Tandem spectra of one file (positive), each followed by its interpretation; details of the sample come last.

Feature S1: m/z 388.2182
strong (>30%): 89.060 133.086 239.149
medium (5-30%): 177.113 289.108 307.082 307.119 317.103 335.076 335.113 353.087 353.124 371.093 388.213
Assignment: Fragments: 239.149 C10H23O6+, 177.113 C8H17O4+, 133.086 C6H13O3+, 89.060 C4H9O2+. Ion C15H34NO10+, likely [M+NH4]+ of C15H30O10; structure open. Confidence 0.95. Retention 2.5 min.

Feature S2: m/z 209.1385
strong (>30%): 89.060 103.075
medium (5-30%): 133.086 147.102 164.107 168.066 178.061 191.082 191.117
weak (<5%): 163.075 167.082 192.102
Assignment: Ion C9H21O5+, likely [M+H]+ of C9H20O5; structure open. Confidence 0.98. Retention 2.7 min.
Candidates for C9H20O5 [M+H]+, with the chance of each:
- COCCOCCOCCOCCO (0.44)
- other (0.56)

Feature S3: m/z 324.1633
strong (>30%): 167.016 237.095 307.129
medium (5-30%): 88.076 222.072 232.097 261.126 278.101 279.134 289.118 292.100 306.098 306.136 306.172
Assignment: Not annotated. Retention 2.8 min.

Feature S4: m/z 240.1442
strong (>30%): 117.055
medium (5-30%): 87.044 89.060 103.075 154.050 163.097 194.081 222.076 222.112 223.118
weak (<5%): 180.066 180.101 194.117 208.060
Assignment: Ion C9H22NO6+, likely [M+NH4]+ of C9H18O6; structure open. Confidence 0.95. Retention 2.8 min.
Candidates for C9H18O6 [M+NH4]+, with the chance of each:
- methyl 2-[2-[2-(2-hydroxyethoxy)ethoxy]ethoxy]acetate, COC(=O)COCCOCCOCCO (0.44)
- 2-[2-(2-hydroxyethoxy)ethoxy]ethyl 2-methoxyacetate, COCC(=O)OCCOCCOCCO (0.04)
- other (0.52)

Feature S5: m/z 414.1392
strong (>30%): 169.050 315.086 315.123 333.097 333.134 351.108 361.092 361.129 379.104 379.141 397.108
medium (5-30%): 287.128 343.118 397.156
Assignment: Ion C18H24NO10+, likely [M+NH4]+ of C18H20O10; structure open. Confidence 0.96. Retention 2.9 min.

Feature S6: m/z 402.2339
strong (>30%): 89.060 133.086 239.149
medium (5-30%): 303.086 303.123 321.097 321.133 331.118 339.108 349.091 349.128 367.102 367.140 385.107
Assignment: Fragment formulas: 239.149 C10H23O6+, 133.086 C6H13O3+, 89.060 C4H9O2+. Ion C16H36NO10+, likely [M+NH4]+ of C16H32O10; structure open. Confidence 0.97. Retention 3.0 min.

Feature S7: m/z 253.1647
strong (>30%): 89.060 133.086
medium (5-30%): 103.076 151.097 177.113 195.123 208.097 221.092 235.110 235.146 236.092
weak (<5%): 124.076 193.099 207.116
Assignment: Fragment formulas: 195.123 C8H19O5+, 177.113 C8H17O4+, 133.086 C6H13O3+, 89.060 C4H9O2+. Ion C11H25O6+, likely [M+H]+ of C11H24O6; structure open. Confidence 1.00. Retention 3.0 min.

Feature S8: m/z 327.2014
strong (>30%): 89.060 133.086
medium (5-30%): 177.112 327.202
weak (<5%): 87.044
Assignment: Main product ions: 177.112 C8H17O4+, 133.086 C6H13O3+, 89.060 C4H9O2+. The ion is C14H31O8+. Confidence 1.00. Retention 3.2 min.

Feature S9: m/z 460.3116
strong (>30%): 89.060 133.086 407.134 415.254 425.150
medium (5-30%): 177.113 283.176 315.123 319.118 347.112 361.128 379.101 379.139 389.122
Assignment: Ion C20H46NO10+, likely [M+NH4]+ of C20H42O10; structure open. Class: Organooxygen compounds. Confidence 0.91. Retention 3.7 min.

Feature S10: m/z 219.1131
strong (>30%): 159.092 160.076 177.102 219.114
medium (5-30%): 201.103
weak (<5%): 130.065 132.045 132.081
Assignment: Assigned ions: 201.103 C12H13N2O+, 177.102 C10H13N2O+, 160.076 C10H10NO+, 159.092 C10H11N2+. Ion C12H15N2O2+, likely [M+H]+ of C12H14N2O2; structure open. Confidence 1.00. Retention 3.9 min.
Candidates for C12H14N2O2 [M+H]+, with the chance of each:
- N-Acetylserotonin, CC(=O)NCCc1c[nH]c2ccc(O)cc12 (0.11)
- 3a-acetoxyl-1,2,3,3a,8,8a-hexahydropyrrolo-[2,3-b]indol, CC(=O)OC12CCNC1Nc1ccccc12 (0.03)
- other (0.86)

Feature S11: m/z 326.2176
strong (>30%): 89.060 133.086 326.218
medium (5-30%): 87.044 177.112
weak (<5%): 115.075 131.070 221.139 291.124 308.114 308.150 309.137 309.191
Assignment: Assigned ions: 177.112 C8H17O4+, 133.086 C6H13O3+, 89.060 C4H9O2+, 87.044 C4H7O2+. Ion C14H32NO7+, likely [M+NH4]+ of C14H28O7; structure open. Confidence 0.92. Retention 3.9 min.
Candidates, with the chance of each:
- 21-Crown-7, C1COCCOCCOCCOCCOCCOCCO1 as [M+NH4]+ (0.45)
- C=COCCOCCOCCOCCOCCOCCO as [M+NH4]+ (0.12)
- 2-methyl-1,3,6,9,12,15,18-heptaoxacycloicosane, CC1OCCOCCOCCOCCOCCOCCO1 as [M+NH4]+ (0.07)
- NCCOCCOCCOCCOCCOCCOCCO as [M+H]+ (0.03)
- other (0.33)

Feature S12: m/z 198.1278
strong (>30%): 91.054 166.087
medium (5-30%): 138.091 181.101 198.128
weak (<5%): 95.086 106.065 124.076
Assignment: Assigned ions: 181.101 C14H13+, 91.054 C7H7+. The ion is C14H16N+. Confidence 1.00. Retention 4.3 min.

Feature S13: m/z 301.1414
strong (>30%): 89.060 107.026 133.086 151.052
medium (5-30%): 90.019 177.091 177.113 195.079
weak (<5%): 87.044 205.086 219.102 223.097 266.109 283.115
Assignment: Ion C12H26ClO6+, likely [M+H]+ of C12H25ClO6; structure open. Confidence 0.93. Retention 4.4 min.
Candidates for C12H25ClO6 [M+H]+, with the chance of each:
- OCCOCCOCCOCCOCCOCCCl (0.48)
- other (0.52)

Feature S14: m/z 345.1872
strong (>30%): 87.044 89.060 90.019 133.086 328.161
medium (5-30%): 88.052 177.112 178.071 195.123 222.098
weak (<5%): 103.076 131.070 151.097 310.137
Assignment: Ion C12H29N2O9+, likely [M+NH4]+ of C12H25NO9; structure open. Confidence 0.96. Retention 4.7 min.
Candidates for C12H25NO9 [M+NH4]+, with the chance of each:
- O=[N+]([O-])OCCOCCOCCOCCOCCOCCO (in silico) (0.12)
- other (0.88)

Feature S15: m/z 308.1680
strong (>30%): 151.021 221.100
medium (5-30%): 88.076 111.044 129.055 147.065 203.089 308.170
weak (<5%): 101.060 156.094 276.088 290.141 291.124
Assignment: The ion is C17H26NO2S+. Confidence 0.97. Retention 5.3 min.

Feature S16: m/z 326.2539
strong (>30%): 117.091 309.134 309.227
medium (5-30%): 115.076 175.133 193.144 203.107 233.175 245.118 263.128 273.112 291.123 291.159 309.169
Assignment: Ion C15H36NO6+, likely [M+NH4]+ of C15H32O6; structure open. Class: Organooxygen compounds. Confidence 0.99. Retention 5.4 min.

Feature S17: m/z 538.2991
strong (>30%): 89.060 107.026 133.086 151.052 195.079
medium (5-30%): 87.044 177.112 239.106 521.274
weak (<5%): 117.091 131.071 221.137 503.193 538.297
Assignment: Assigned ions: 133.086 C6H13O3+, 107.026 C4H8ClO+, 89.060 C4H9O2+. Ion C22H49ClNO11+, likely [M+NH4]+ of C22H45ClO11; structure open. Confidence 0.96. Retention 5.4 min.
Candidates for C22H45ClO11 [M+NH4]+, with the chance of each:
- OCCOCCOCCOCCOCCOCCOCCOCCOCCOCCOCCCl (0.46)
- other (0.54)

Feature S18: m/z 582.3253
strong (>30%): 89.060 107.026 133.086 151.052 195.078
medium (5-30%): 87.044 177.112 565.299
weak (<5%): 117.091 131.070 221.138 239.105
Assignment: Ion C24H53ClNO12+, likely [M+NH4]+ of C24H49ClO12; structure open. Class: Organooxygen compounds. Confidence 0.95. Retention 5.6 min.
Candidates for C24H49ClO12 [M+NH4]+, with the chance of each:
- OCCOCCOCCOCCOCCOCCOCCOCCOCCOCCOCCOCCCl (0.47)
- other (0.53)

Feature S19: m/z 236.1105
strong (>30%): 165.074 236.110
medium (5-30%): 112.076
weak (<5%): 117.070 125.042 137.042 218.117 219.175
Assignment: Main product ions: 165.074 C10H13S+, 117.070 C9H9+, 112.076 C6H10NO+. Formula only (level 4): C13H17NOS, [M+H]+. Retention 5.6 min.

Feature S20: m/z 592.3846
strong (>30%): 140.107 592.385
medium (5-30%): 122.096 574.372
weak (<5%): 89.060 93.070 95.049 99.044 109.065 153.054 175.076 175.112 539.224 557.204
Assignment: The ion is C33H54NO8+. Confidence 0.91. Retention 5.7 min.

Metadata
Source given for the study: Ocean Environmental Samples
MS platform: Q Exactive
Sample metadata: method: Q Exactive LC-MS
Data set: 220420 PlumesBlooms EnvMetabOrbi
